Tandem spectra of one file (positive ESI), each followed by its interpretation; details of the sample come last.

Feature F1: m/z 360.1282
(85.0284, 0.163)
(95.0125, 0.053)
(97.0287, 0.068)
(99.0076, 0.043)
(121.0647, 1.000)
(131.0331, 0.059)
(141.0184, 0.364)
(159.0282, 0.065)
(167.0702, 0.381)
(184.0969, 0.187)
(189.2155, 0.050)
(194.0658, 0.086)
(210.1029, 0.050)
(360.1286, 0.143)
Composition C15H22NO9+; not identified further. Likely class: Organooxygen compounds. (p = 1.00). tR 3.5 min.
Peak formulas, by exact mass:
360.1286 C15H22NO9+ precursor
194.0658 C6H12NO6+
184.0969 C9H14NO3+
167.0702 C9H11O3+
159.0282 C6H7O5+
141.0184 C6H5O4+
131.0331 C5H7O4+
121.0647 C8H9O+
99.0076 C4H3O3+
97.0287 C5H5O2+
95.0125 C5H3O2+
85.0284 C4H5O2+

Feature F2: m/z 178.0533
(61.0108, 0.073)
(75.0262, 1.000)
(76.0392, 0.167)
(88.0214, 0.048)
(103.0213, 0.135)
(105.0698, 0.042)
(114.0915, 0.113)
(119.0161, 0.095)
C6H12NO3S+; most likely C6H11NO3S as [M+H]+. No structure assigned. Likely class: Carboxylic acids and derivatives. (p = 0.98). tR 2.1 min.
Chance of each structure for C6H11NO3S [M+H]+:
2-(3-methylsulfanylpropanoylamino)acetic acid, CSCCC(=O)NCC(=O)O (in silico), p=20%
not listed, p=80%
Peak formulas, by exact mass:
119.0161 C4H7O2S+ (loss of C2H5NO)
114.0915 C6H12NO+ (loss of O2S)
103.0213 C4H7OS+ (loss of C2H5NO2)
88.0214 C3H6NS+ (loss of C3H6O3)
76.0392 C2H6NO2+
75.0262 C3H7S+
61.0108 C2H5S+

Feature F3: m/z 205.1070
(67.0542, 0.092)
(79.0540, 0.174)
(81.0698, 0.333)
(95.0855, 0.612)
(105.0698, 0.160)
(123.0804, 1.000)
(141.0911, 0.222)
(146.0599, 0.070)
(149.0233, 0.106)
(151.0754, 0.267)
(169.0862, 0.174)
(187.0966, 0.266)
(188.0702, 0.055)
C9H17O5+; most likely C9H16O5 as [M+H]+. No structure assigned. (p = 1.00). tR 3.4 min.
Chance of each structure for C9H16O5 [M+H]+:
4-hydroxynonanedioic acid, O=C(O)CCCCC(O)CCC(=O)O, p=15%
3-hydroxynonanedioic acid, O=C(O)CCCCCC(O)CC(=O)O (in silico), p=8%
2-hydroxynonanedioic acid, O=C(O)CCCCCCC(O)C(=O)O, p=7%
not listed, p=70%
Peak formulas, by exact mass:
187.0966 C9H15O4+ (loss of H2O)
169.0862 C9H13O3+ (loss of 2 H2O)
151.0754 C9H11O2+ (loss of 3 H2O)
141.0911 C8H13O2+ (loss of CH2O2 + H2O)
123.0804 C8H11O+ (loss of CH6O4)
105.0698 C8H9+
95.0855 C7H11+
81.0698 C6H9+
79.0540 C6H7+
67.0542 C5H7+

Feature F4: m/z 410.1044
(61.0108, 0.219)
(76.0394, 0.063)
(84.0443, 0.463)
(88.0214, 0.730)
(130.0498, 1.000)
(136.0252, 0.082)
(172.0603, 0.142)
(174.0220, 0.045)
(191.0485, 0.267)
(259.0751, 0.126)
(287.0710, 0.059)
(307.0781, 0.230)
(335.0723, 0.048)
C14H24N3O7S2+; most likely C14H23N3O7S2 as [M+H]+. No structure assigned. Likely class: Carboxylic acids and derivatives. (p = 0.99). tR 3.6 min.
Chance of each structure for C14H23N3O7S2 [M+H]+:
CSCSCC(NC(=O)CCC(NC(C)=O)C(=O)O)C(=O)NCC(=O)O (in silico), p=21%
CSCSCC(NC(=O)C(CCC(=O)O)NC(C)=O)C(=O)NCC(=O)O, p=8%
not listed, p=71%
Peak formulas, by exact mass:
335.0723 C12H19N2O5S2+ (loss of C2H5NO2)
307.0781 C11H19N2O4S2+
259.0751 C10H15N2O4S+
174.0220 C6H8NO3S+
172.0603 C7H10NO4+
136.0252 C4H10NS2+
130.0498 C5H8NO3+
88.0214 C3H6NS+
84.0443 C4H6NO+
76.0394 C2H6NO2+
61.0108 C2H5S+

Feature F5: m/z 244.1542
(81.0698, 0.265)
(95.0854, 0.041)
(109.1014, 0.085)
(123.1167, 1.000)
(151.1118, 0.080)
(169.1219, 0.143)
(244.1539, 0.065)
Composition C12H22NO4+; not identified further. Likely class: Carboxylic acids and derivatives. (p = 0.99). tR 3.5 min.
Peak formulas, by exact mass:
244.1539 C12H22NO4+ precursor
169.1219 C10H17O2+ (loss of C2H5NO2)
151.1118 C10H15O+ (loss of C2H7NO3)
123.1167 C9H15+
109.1014 C8H13+
95.0854 C7H11+
81.0698 C6H9+

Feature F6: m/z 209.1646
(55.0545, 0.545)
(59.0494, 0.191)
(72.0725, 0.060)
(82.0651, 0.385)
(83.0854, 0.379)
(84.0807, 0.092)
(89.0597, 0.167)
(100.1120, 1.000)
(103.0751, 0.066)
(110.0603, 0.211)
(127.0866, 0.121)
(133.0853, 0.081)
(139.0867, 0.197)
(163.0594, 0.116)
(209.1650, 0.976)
Composition C12H21N2O+; not identified further. (p = 1.00). tR 3.4 min.
Peak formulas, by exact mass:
209.1650 C12H21N2O+ precursor
139.0867 C7H11N2O+ (loss of C5H10)
127.0866 C6H11N2O+ (loss of C6H10)
110.0603 C6H8NO+ (loss of C6H13N)
100.1120 C6H14N+
84.0807 C5H10N+
83.0854 C6H11+
82.0651 C5H8N+
59.0494 C3H7O+
55.0545 C4H7+

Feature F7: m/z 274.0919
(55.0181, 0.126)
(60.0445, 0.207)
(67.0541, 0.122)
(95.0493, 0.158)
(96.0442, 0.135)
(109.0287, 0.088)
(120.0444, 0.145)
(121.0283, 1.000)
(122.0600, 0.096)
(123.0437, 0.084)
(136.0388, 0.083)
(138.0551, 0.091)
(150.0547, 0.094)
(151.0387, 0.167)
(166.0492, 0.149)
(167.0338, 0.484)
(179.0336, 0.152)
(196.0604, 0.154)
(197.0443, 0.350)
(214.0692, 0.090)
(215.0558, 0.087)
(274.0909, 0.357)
Composition C11H16NO7+; not identified further. Likely class: Organooxygen compounds. (p = 1.00). tR 2.1 min.
Peak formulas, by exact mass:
274.0909 C11H16NO7+ precursor
197.0443 C9H9O5+ (loss of C2H7NO2)
196.0604 C9H10NO4+ (loss of C2H6O3)
179.0336 C9H7O4+ (loss of C2H9NO3)
167.0338 C8H7O4+
166.0492 C8H8NO3+
151.0387 C8H7O3+
150.0547 C8H8NO2+
138.0551 C7H8NO2+
136.0388 C7H6NO2+
123.0437 C7H7O2+
122.0600 C7H8NO+
121.0283 C7H5O2+
120.0444 C7H6NO+
109.0287 C6H5O2+
96.0442 C5H6NO+
95.0493 C6H7O+
67.0541 C5H7+
60.0445 C2H6NO+
55.0181 C3H3O+

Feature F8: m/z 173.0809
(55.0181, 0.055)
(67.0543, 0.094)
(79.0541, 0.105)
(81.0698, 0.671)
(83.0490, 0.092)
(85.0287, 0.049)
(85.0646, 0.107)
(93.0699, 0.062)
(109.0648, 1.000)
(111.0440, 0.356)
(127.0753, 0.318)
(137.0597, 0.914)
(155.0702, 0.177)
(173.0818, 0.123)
Composition C8H13O4+; not identified further. (p = 1.00). tR 3.3 min.
Peak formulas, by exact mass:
173.0818 C8H13O4+ precursor
155.0702 C8H11O3+ (loss of H2O)
137.0597 C8H9O2+ (loss of 2 H2O)
127.0753 C7H11O2+ (loss of CH2O2)
111.0440 C6H7O2+ (loss of C2H6O2)
109.0648 C7H9O+ (loss of CH2O2 + H2O)
93.0699 C7H9+ (loss of CH4O4)
85.0646 C5H9O+ (loss of C3H4O3)
85.0287 C4H5O2+ (loss of C4H8O2)
83.0490 C5H7O+ (loss of C3H6O3)
81.0698 C6H9+ (loss of C2H4O4)
79.0541 C6H7+ (loss of C2H6O4)
67.0543 C5H7+
55.0181 C3H3O+

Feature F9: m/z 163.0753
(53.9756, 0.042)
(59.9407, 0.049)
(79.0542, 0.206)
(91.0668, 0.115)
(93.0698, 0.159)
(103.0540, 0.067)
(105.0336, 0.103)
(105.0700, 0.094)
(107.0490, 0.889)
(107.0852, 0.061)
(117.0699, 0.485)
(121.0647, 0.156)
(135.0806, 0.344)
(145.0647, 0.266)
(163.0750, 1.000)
Composition C10H11O2+; not identified further. (p = 1.00). tR 3.3 min.
Peak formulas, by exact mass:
163.0750 C10H11O2+ precursor
145.0647 C10H9O+ (loss of H2O)
135.0806 C9H11O+ (loss of CO)
121.0647 C8H9O+ (loss of C2H2O)
117.0699 C9H9+ (loss of CH2O2)
107.0852 C8H11+ (loss of C2O2)
107.0490 C7H7O+ (loss of C3H4O)
105.0700 C8H9+ (loss of C2H2O2)
105.0336 C7H5O+ (loss of C3H6O)
103.0540 C8H7+ (loss of C2H4O2)
93.0698 C7H9+ (loss of C3H2O2)
79.0542 C6H7+ (loss of C4H4O2)

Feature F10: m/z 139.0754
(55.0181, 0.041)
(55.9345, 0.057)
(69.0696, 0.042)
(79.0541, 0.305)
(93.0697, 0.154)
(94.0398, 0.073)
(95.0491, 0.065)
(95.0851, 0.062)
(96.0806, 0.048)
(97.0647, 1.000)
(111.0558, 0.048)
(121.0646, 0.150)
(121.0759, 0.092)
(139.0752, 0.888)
Composition C8H11O2+; not identified further. (p = 1.00). tR 3.1 min.
Peak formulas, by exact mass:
139.0752 C8H11O2+ precursor
121.0646 C8H9O+ (loss of H2O)
97.0647 C6H9O+ (loss of C2H2O)
95.0851 C7H11+ (loss of CO2)
95.0491 C6H7O+ (loss of C2H4O)
93.0697 C7H9+ (loss of CH2O2)
79.0541 C6H7+ (loss of C2H4O2)
69.0696 C5H9+ (loss of C3H2O2)
55.0181 C3H3O+ (loss of C5H8O)

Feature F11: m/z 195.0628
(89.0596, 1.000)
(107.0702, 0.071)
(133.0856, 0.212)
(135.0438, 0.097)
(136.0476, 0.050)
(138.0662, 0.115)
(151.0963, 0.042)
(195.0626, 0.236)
Composition C8H12NaO4+; not identified further. This ion alone may not settle the call. (p = 0.98). tR 3.3 min.
Peak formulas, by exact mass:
195.0626 C8H12NaO4+ precursor
135.0438 C8H7O2+ (loss of H5NaO2)
107.0702 C4H11O3+ (loss of C4HNaO)
89.0596 C4H9O2+

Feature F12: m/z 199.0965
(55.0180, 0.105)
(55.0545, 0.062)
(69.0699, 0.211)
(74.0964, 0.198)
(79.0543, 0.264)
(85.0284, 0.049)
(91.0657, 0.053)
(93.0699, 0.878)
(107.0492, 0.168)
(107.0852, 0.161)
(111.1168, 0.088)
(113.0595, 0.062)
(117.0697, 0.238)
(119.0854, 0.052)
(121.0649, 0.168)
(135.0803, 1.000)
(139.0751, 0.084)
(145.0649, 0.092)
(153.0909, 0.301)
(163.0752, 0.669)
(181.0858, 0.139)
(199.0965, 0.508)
Composition C10H15O4+; not identified further. (p = 1.00). tR 3.3 min.
Peak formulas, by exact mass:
199.0965 C10H15O4+ precursor
181.0858 C10H13O3+ (loss of H2O)
163.0752 C10H11O2+ (loss of 2 H2O)
153.0909 C9H13O2+ (loss of CH2O2)
145.0649 C10H9O+ (loss of 3 H2O)
139.0751 C8H11O2+ (loss of C2H4O2)
135.0803 C9H11O+ (loss of CH2O2 + H2O)
121.0649 C8H9O+ (loss of C2H6O3)
119.0854 C9H11+ (loss of CH4O4)
117.0697 C9H9+ (loss of CH6O4)
113.0595 C6H9O2+ (loss of C4H6O2)
111.1168 C8H15+ (loss of C2O4)
107.0852 C8H11+ (loss of C2H4O4)
107.0492 C7H7O+ (loss of C3H8O3)
93.0699 C7H9+
85.0284 C4H5O2+
79.0543 C6H7+
69.0699 C5H9+
55.0545 C4H7+
55.0180 C3H3O+

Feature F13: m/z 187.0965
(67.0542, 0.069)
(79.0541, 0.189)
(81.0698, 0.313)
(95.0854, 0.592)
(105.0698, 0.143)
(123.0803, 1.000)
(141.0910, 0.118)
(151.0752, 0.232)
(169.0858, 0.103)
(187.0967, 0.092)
Composition C9H15O4+; not identified further. (p = 1.00). tR 3.4 min.
Peak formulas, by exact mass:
187.0967 C9H15O4+ precursor
169.0858 C9H13O3+ (loss of H2O)
151.0752 C9H11O2+ (loss of 2 H2O)
141.0910 C8H13O2+ (loss of CH2O2)
123.0803 C8H11O+ (loss of CH2O2 + H2O)
105.0698 C8H9+ (loss of CH6O4)
95.0854 C7H11+ (loss of C2H4O4)
81.0698 C6H9+
79.0541 C6H7+
67.0542 C5H7+

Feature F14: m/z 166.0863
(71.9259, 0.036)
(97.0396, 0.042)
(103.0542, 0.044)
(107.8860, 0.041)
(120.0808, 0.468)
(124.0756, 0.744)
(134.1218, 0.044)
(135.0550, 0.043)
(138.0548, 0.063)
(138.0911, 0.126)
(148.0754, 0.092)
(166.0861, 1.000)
C9H12NO2+; most likely C9H11NO2 as [M+H]+. No structure assigned. (p = 0.91). tR 3.1 min.
Chance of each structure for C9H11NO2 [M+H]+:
Phenylalanine, NC(Cc1ccccc1)C(=O)O, p=13%
not listed, p=87%
Peak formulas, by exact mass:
166.0861 C9H12NO2+ precursor
148.0754 C9H10NO+ (loss of H2O)
138.0911 C8H12NO+ (loss of CO)
138.0548 C7H8NO2+ (loss of C2H4)
124.0756 C7H10NO+ (loss of C2H2O)
120.0808 C8H10N+ (loss of CH2O2)
103.0542 C8H7+ (loss of CH5NO2)

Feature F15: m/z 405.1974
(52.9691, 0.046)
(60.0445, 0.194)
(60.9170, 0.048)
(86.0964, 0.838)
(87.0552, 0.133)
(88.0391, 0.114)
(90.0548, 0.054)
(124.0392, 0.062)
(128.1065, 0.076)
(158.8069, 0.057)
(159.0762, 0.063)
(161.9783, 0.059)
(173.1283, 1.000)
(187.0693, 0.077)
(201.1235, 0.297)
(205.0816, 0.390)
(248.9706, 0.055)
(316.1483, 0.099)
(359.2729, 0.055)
C16H29N4O8+; most likely C16H28N4O8 as [M+H]+. No structure assigned. (p = 0.99). tR 3.1 min.
Chance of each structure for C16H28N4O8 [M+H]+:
CC(C)CC(NC(=O)C(N)CO)C(=O)NC(CC(=O)O)C(=O)NC(C)C(=O)O (in silico), p=17%
not listed, p=83%
Peak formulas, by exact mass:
205.0816 C7H13N2O5+
201.1235 C9H17N2O3+
173.1283 C8H17N2O2+
159.0762 C6H11N2O3+
128.1065 C7H14NO+
124.0392 C6H6NO2+
90.0548 C3H8NO2+
88.0391 C3H6NO2+
87.0552 C3H7N2O+
86.0964 C5H12N+
60.0445 C2H6NO+

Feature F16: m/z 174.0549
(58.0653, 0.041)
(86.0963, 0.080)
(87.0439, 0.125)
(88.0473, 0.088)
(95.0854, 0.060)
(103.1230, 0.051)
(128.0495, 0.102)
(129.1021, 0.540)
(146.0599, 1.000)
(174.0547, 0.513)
C10H8NO2+; most likely C10H7NO2 as [M+H]+. No structure assigned. (p = 0.96). tR 3.4 min.
Chance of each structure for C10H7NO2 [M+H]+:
N-Phenylmaleimide, O=C1C=CC(=O)N1c1ccccc1, p=6%
2-quinolinecarboxylic acid, O=C(O)c1ccc2ccccc2n1, p=5%
not listed, p=89%
Peak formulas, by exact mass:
174.0547 C10H8NO2+ precursor
146.0599 C9H8NO+ (loss of CO)
128.0495 C9H6N+ (loss of CH2O2)

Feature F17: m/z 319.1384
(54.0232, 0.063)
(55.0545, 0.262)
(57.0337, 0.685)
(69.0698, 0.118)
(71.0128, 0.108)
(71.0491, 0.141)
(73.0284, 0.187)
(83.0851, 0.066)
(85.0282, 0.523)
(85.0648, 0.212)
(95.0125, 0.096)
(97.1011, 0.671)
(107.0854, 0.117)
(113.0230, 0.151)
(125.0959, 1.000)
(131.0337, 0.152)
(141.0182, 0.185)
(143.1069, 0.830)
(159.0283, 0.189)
Composition C14H23O8+; not identified further. (p = 1.00). tR 3.4 min.
Peak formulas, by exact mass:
159.0283 C6H7O5+
143.1069 C8H15O2+
141.0182 C6H5O4+
131.0337 C5H7O4+
125.0959 C8H13O+
113.0230 C5H5O3+
107.0854 C8H11+
97.1011 C7H13+
95.0125 C5H3O2+
85.0648 C5H9O+
85.0282 C4H5O2+
83.0851 C6H11+
73.0284 C3H5O2+
71.0491 C4H7O+
71.0128 C3H3O2+
69.0698 C5H9+
57.0337 C3H5O+
55.0545 C4H7+

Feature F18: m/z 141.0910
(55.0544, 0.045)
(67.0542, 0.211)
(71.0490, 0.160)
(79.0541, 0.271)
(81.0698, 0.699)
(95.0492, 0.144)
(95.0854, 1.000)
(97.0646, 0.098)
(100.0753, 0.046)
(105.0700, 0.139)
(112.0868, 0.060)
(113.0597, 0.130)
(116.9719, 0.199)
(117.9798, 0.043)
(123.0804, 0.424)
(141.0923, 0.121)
Composition C8H13O2+; not identified further. May be an in-source fragment. (p = 1.00). tR 3.4 min.
Peak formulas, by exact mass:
141.0923 C8H13O2+ precursor
123.0804 C8H11O+ (loss of H2O)
113.0597 C6H9O2+ (loss of C2H4)
105.0700 C8H9+ (loss of 2 H2O)
97.0646 C6H9O+ (loss of C2H4O)
95.0854 C7H11+ (loss of CH2O2)
95.0492 C6H7O+ (loss of C2H6O)
81.0698 C6H9+ (loss of C2H4O2)
79.0541 C6H7+ (loss of C2H6O2)
71.0490 C4H7O+ (loss of C4H6O)
67.0542 C5H7+ (loss of C3H6O2)
55.0544 C4H7+ (loss of C4H6O2)

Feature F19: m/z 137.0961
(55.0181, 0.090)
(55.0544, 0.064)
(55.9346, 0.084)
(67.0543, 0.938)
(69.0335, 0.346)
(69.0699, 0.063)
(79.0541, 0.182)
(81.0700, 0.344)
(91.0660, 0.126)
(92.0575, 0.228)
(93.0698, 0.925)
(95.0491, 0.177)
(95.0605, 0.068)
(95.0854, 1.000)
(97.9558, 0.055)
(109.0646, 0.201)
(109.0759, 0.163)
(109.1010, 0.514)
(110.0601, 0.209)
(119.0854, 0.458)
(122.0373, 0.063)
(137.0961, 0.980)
Composition C9H13O+; not identified further. (p = 1.00). tR 3.6 min.
Peak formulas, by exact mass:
137.0961 C9H13O+ precursor
119.0854 C9H11+ (loss of H2O)
109.1010 C8H13+ (loss of CO)
109.0646 C7H9O+ (loss of C2H4)
95.0854 C7H11+ (loss of C2H2O)
95.0491 C6H7O+ (loss of C3H6)
93.0698 C7H9+ (loss of C2H4O)
81.0700 C6H9+ (loss of C3H4O)
79.0541 C6H7+ (loss of C3H6O)
69.0699 C5H9+ (loss of C4H4O)
69.0335 C4H5O+ (loss of C5H8)
67.0543 C5H7+ (loss of C4H6O)
55.0544 C4H7+ (loss of C5H6O)
55.0181 C3H3O+ (loss of C6H10)

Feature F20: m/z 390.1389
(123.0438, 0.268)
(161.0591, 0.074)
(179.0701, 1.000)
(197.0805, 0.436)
C16H24NO10+; most likely C16H20O10 as [M+NH4]+. No structure assigned. Likely class: Organooxygen compounds. (p = 0.99). tR 3.2 min.
Peak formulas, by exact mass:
197.0805 C10H13O4+
179.0701 C10H11O3+
161.0591 C10H9O2+
123.0438 C7H7O2+

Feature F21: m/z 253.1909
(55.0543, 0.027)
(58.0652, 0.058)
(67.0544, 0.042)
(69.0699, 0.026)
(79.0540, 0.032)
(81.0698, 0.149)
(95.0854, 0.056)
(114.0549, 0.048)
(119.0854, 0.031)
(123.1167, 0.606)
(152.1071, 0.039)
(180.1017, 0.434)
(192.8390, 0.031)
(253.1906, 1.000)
C14H25N2O2+; most likely C14H24N2O2 as [M+H]+. No structure assigned. (p = 0.93). tR 3.4 min.
Chance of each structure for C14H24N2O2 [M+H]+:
CC1CC(=O)N(C2CC(C)(C)NC(C)(C)C2)C1=O, p=34%
1-(2,2,6,6-tetramethylpiperidin-4-yl)piperidine-2,6-dione, CC1(C)CC(N2C(=O)CCCC2=O)CC(C)(C)N1, p=15%
not listed, p=51%
Peak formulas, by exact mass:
253.1906 C14H25N2O2+ precursor
180.1017 C10H14NO2+ (loss of C4H11N)
152.1071 C9H14NO+
123.1167 C9H15+
119.0854 C9H11+
114.0549 C5H8NO2+
95.0854 C7H11+
81.0698 C6H9+
79.0540 C6H7+
69.0699 C5H9+
67.0544 C5H7+
58.0652 C3H8N+
55.0543 C4H7+

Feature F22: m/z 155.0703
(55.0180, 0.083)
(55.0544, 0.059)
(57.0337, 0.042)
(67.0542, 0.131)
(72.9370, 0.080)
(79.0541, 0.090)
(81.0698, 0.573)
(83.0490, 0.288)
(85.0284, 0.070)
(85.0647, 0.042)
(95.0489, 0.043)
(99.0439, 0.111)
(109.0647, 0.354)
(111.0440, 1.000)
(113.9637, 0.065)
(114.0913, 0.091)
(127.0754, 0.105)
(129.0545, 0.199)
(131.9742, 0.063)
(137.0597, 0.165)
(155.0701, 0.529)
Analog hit: Monomethyl glutaric acid | COC(=O)CCCC(=O)O | [M+H-H2O]+ | delta +26.0157 | +C2H2. Ion formula C8H11O3+. The scaffold is a hypothesis. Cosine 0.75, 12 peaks. tR 3.3 min.
Peak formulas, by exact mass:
155.0701 C8H11O3+ precursor
137.0597 C8H9O2+ (loss of H2O)
129.0545 C6H9O3+ (loss of C2H2)
111.0440 C6H7O2+ (loss of C2H4O)
109.0647 C7H9O+ (loss of CH2O2)
99.0439 C5H7O2+ (loss of C3H4O)
95.0489 C6H7O+ (loss of C2H4O2)
85.0284 C4H5O2+ (loss of C4H6O)
83.0490 C5H7O+ (loss of C3H4O2)
81.0698 C6H9+ (loss of C2H2O3)
79.0541 C6H7+ (loss of C2H4O3)
67.0542 C5H7+ (loss of C3H4O3)
57.0337 C3H5O+ (loss of C5H6O2)
55.0544 C4H7+
55.0180 C3H3O+

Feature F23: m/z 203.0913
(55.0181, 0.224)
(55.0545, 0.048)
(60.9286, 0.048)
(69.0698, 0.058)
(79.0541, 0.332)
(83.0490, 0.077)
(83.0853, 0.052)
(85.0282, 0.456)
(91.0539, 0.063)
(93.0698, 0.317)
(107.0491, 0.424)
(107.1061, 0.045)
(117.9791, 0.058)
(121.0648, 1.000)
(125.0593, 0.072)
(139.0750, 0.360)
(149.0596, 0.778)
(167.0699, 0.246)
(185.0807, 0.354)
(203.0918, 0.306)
Ion formula probably C9H15O5+. (p = 0.89). tR 2.2 min.
Peak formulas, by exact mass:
203.0918 C9H15O5+ precursor
185.0807 C9H13O4+ (loss of H2O)
167.0699 C9H11O3+ (loss of 2 H2O)
149.0596 C9H9O2+ (loss of 3 H2O)
139.0750 C8H11O2+ (loss of CH2O2 + H2O)
125.0593 C7H9O2+ (loss of C2H6O3)
121.0648 C8H9O+ (loss of CH6O4)
107.0491 C7H7O+ (loss of C2H8O4)
93.0698 C7H9+
91.0539 C7H7+
85.0282 C4H5O2+
83.0853 C6H11+
83.0490 C5H7O+
79.0541 C6H7+
69.0698 C5H9+
55.0545 C4H7+
55.0181 C3H3O+

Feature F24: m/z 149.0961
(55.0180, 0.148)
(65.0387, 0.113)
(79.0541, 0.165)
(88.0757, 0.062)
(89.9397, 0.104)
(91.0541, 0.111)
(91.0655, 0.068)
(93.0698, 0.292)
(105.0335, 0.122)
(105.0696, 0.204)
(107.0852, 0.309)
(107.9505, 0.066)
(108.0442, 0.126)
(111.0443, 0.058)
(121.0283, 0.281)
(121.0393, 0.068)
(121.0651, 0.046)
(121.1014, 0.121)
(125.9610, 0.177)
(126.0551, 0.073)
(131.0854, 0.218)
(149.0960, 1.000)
Composition C10H13O+; not identified further. (p = 1.00). tR 3.6 min.
Peak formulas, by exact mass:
149.0960 C10H13O+ precursor
131.0854 C10H11+ (loss of H2O)
121.1014 C9H13+ (loss of CO)
121.0651 C8H9O+ (loss of C2H4)
107.0852 C8H11+ (loss of C2H2O)
105.0696 C8H9+ (loss of C2H4O)
105.0335 C7H5O+ (loss of C3H8)
93.0698 C7H9+ (loss of C3H4O)
91.0541 C7H7+ (loss of C3H6O)
79.0541 C6H7+ (loss of C4H6O)
65.0387 C5H5+ (loss of C5H8O)
55.0180 C3H3O+ (loss of C7H10)

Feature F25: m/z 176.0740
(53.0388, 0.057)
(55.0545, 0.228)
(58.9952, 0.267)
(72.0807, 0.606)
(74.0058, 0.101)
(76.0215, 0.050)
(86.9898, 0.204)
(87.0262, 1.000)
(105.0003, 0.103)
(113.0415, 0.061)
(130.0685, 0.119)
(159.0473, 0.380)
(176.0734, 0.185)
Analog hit: S-allyl-L-cysteine | C=CCSCC(N)C(=O)O | [M+H]+ | delta +14.0157 | +CH2. Likely C7H13NO2S, observed as [M+H]+. Treat the relationship as a lead only. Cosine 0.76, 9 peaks. tR 2.6 min.
Peak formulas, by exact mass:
176.0734 C7H14NO2S+ precursor
159.0473 C7H11O2S+ (loss of NH3)
130.0685 C6H12NS+ (loss of CH2O2)
113.0415 C6H9S+ (loss of CH5NO2)
87.0262 C4H7S+ (loss of C3H7NO2)
86.9898 C3H3OS+ (loss of C4H11NO)
74.0058 C2H4NS+
58.9952 C2H3S+
55.0545 C4H7+

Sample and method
Sample origin: Mus musculus
Instrument: Q Exactive
Material: blood serum
Extract: 70% methanol
Title: BAAT knockout mouse metabolome
MassIVE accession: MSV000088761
